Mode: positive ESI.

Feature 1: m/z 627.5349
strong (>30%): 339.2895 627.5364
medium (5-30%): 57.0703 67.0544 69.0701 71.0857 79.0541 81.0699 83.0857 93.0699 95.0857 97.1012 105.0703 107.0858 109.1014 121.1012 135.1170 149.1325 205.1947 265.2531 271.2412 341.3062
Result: Ion C41H71O4+, likely [M+H-H2O]+ of C41H72O5; structure open. Likely class: Glycerolipids.
Annotated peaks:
- 627.5364: C41H71O4+ (precursor)
- 341.3062: C21H41O3+
- 339.2895: C21H39O3+
- 271.2412: C20H31+
- 265.2531: C18H33O+
- 205.1947: C15H25+
- 149.1325: C11H17+
- 135.1170: C10H15+
- 121.1012: C9H13+
- 109.1014: C8H13+
- 107.0858: C8H11+
- 105.0703: C8H9+
- 97.1012: C7H13+
- 95.0857: C7H11+
- 93.0699: C7H9+
- 83.0857: C6H11+
- 81.0699: C6H9+
- 79.0541: C6H7+
- 71.0857: C5H11+
- 69.0701: C5H9+
- 67.0544: C5H7+
- 57.0703: C4H9+

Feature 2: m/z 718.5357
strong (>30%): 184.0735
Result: phosphatidylcholine; PC 31:1; C39H76NO8P; [M+H]+. Sum composition; the individual chains are not resolved.
Annotated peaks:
- 184.0735: C5H15NO4P+

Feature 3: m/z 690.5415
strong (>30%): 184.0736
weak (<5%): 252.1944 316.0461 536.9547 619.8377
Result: Level 3: PC O-30:1 | C38H76NO7P | [M+H]+. Sum composition; the individual chains are not resolved.
Annotated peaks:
- 184.0736: C5H15NO4P+

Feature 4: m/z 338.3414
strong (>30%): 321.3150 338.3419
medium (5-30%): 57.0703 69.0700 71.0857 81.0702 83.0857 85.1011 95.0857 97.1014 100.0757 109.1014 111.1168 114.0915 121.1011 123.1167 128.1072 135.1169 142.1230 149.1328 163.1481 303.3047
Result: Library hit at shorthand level: FA 22:1 amide | C22H43NO | [M+H]+. Class: fatty acid amide.
Annotated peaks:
- 338.3419: C22H44NO+ (precursor)
- 321.3150: C22H41O+ (loss of NH3)
- 303.3047: C22H39+ (loss of H2O + NH3)
- 163.1481: C12H19+ (loss of C10H25NO)
- 149.1328: C11H17+ (loss of C11H27NO)
- 142.1230: C8H16NO+ (loss of C14H28)
- 135.1169: C10H15+
- 128.1072: C7H14NO+
- 123.1167: C9H15+
- 121.1011: C9H13+
- 114.0915: C6H12NO+
- 111.1168: C8H15+
- 109.1014: C8H13+
- 100.0757: C5H10NO+
- 97.1014: C7H13+
- 95.0857: C7H11+
- 85.1011: C6H13+
- 83.0857: C6H11+
- 81.0702: C6H9+
- 71.0857: C5H11+
- 69.0700: C5H9+
- 57.0703: C4H9+

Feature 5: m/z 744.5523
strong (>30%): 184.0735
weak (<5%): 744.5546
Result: Ion C41H79NO8P+, likely [M+H]+ of C41H78NO8P; structure open. Likely class: Glycerophospholipids.
Annotated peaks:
- 744.5546: C41H79NO8P+ (precursor)
- 184.0735: C5H15NO4P+

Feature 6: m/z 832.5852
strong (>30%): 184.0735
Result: Composition C48H83NO8P+; not identified further. Likely class: Glycerophospholipids.
Annotated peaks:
- 184.0735: C5H15NO4P+

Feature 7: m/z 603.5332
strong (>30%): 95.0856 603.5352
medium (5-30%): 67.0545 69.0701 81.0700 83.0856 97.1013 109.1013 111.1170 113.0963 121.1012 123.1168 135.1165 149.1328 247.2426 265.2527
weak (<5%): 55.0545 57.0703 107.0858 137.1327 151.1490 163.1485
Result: Composition C39H71O4+; not identified further. Likely class: Glycerolipids.
Annotated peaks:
- 603.5352: C39H71O4+ (precursor)
- 265.2527: C18H33O+
- 247.2426: C18H31+
- 163.1485: C12H19+
- 151.1490: C11H19+
- 149.1328: C11H17+
- 137.1327: C10H17+
- 135.1165: C10H15+
- 123.1168: C9H15+
- 121.1012: C9H13+
- 113.0963: C7H13O+
- 111.1170: C8H15+
- 109.1013: C8H13+
- 107.0858: C8H11+
- 97.1013: C7H13+
- 95.0856: C7H11+
- 83.0856: C6H11+
- 81.0700: C6H9+
- 69.0701: C5H9+
- 67.0545: C5H7+
- 57.0703: C4H9+
- 55.0545: C4H7+

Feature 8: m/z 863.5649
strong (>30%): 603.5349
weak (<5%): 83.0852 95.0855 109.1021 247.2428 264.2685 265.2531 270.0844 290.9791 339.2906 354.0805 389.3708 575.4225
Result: Ion C45H84O13P+, likely [M+H]+ of C45H83O13P; structure open. Likely class: Glycerophospholipids.
Annotated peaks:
- 603.5349: C39H71O4+
- 265.2531: C18H33O+
- 95.0855: C7H11+

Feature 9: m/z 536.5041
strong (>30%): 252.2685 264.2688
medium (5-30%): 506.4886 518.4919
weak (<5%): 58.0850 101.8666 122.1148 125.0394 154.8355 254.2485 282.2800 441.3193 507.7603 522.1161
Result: Head-group and chain ions give ceramide: Cer 18:1;O2/16:1, C34H65NO3, [M+H]+.
Annotated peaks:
- 518.4919: C34H64NO2+ (loss of H2O)
- 282.2800: C18H36NO+
- 264.2688: C18H34N+
- 254.2485: C16H32NO+
- 252.2685: C17H34N+

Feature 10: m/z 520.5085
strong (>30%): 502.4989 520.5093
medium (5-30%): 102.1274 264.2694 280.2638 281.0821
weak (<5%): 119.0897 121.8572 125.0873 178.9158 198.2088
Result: Composition C34H66NO2+; not identified further.
Annotated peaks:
- 520.5093: C34H66NO2+ (precursor)
- 502.4989: C34H64NO+ (loss of H2O)
- 280.2638: C18H34NO+
- 264.2694: C18H34N+
- 102.1274: C6H16N+

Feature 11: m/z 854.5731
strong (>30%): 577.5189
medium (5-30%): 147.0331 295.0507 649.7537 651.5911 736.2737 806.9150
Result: Level 3: PI 34:1 | C43H81O13P | [M+NH4]+. Only the total of carbons and double bonds is known.
Annotated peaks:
- 651.5911: C41H79O5+
- 577.5189: C37H69O4+

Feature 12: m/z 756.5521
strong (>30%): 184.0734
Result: PC 34:3, C42H78NO8P, [M+H]+; phosphatidylcholine by its class-specific fragments. Sum composition; the individual chains are not resolved.
Annotated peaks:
- 184.0734: C5H15NO4P+

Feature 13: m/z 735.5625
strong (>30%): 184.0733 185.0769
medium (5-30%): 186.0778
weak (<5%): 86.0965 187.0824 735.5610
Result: Not annotated.

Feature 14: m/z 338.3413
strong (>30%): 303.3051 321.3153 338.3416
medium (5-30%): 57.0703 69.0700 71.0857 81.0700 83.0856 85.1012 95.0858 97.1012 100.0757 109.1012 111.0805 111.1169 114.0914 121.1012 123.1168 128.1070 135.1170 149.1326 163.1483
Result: C22H43NO, seen as [M+H]+: FA 22:1 amide. Double-bond position and branching are not determined. Compound class: fatty acid amide.
Annotated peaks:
- 338.3416: C22H44NO+ (precursor)
- 321.3153: C22H41O+ (loss of NH3)
- 303.3051: C22H39+ (loss of H2O + NH3)
- 163.1483: C12H19+ (loss of C10H25NO)
- 149.1326: C11H17+ (loss of C11H27NO)
- 135.1170: C10H15+
- 128.1070: C7H14NO+
- 123.1168: C9H15+
- 121.1012: C9H13+
- 114.0914: C6H12NO+
- 111.1169: C8H15+
- 111.0805: C7H11O+
- 109.1012: C8H13+
- 100.0757: C5H10NO+
- 97.1012: C7H13+
- 95.0858: C7H11+
- 85.1012: C6H13+
- 83.0856: C6H11+
- 81.0700: C6H9+
- 71.0857: C5H11+
- 69.0700: C5H9+
- 57.0703: C4H9+

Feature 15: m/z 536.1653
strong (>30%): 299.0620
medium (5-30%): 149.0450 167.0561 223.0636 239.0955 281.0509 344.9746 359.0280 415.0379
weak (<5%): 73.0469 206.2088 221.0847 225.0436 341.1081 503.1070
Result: Unassigned.

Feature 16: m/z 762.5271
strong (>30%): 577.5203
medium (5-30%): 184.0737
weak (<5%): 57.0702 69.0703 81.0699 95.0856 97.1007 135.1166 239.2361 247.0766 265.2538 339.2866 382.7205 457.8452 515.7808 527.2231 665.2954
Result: phosphatidylserine; PS 34:1; C40H76NO10P; [M+H]+. Only the total of carbons and double bonds is known.
Annotated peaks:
- 577.5203: C37H69O4+ (loss of C3H8NO6P)

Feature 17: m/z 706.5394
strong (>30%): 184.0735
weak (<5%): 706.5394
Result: Lipid PC 30:0 (C38H76NO8P, [M+H]+); chains and positions are not fixed.
Annotated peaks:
- 706.5394: C38H77NO8P+ (precursor)
- 184.0735: C5H15NO4P+

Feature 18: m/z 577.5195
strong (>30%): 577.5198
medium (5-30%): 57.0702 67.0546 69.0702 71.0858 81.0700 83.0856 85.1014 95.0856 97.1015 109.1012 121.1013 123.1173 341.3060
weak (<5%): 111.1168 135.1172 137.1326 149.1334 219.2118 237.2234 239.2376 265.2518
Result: Composition C37H69O4+; not identified further. Likely class: Glycerolipids.
Annotated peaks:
- 577.5198: C37H69O4+ (precursor)
- 341.3060: C21H41O3+
- 265.2518: C18H33O+
- 239.2376: C16H31O+
- 219.2118: C16H27+
- 149.1334: C11H17+
- 137.1326: C10H17+
- 135.1172: C10H15+
- 123.1173: C9H15+
- 121.1013: C9H13+
- 111.1168: C8H15+
- 109.1012: C8H13+
- 97.1015: C7H13+
- 95.0856: C7H11+
- 85.1014: C6H13+
- 83.0856: C6H11+
- 81.0700: C6H9+
- 71.0858: C5H11+
- 69.0702: C5H9+
- 67.0546: C5H7+
- 57.0702: C4H9+

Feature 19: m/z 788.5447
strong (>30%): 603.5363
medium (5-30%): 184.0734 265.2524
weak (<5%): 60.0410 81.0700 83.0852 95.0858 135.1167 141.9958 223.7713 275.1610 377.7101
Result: [M+H]+ of PS 36:2, C42H78NO10P (rule-based lipid annotation). Sum composition; the individual chains are not resolved.
Annotated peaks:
- 603.5363: C39H71O4+ (loss of C3H8NO6P)
- 265.2524: C18H33O+
- 95.0858: C7H11+

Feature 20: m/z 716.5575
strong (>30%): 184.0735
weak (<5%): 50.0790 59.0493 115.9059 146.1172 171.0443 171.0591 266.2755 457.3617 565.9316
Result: Level 3: PC O-32:2 | C40H78NO7P | [M+H]+. Only the total of carbons and double bonds is known.
Annotated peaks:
- 184.0735: C5H15NO4P+

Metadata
Organism or sample type: Homo sapiens
Instrument: Thermo Q Exactive Orbitrap
Preparation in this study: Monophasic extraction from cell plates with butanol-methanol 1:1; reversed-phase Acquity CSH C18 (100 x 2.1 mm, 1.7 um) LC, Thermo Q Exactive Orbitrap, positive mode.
Strain: 22Rv1
Extract: butanol-methanol 1:1
Genotype: THEM6 knockout 1 (CRISPR)
Material: prostate cancer cells
Sample: condition: 22rv1_T6_KO1
Dataset: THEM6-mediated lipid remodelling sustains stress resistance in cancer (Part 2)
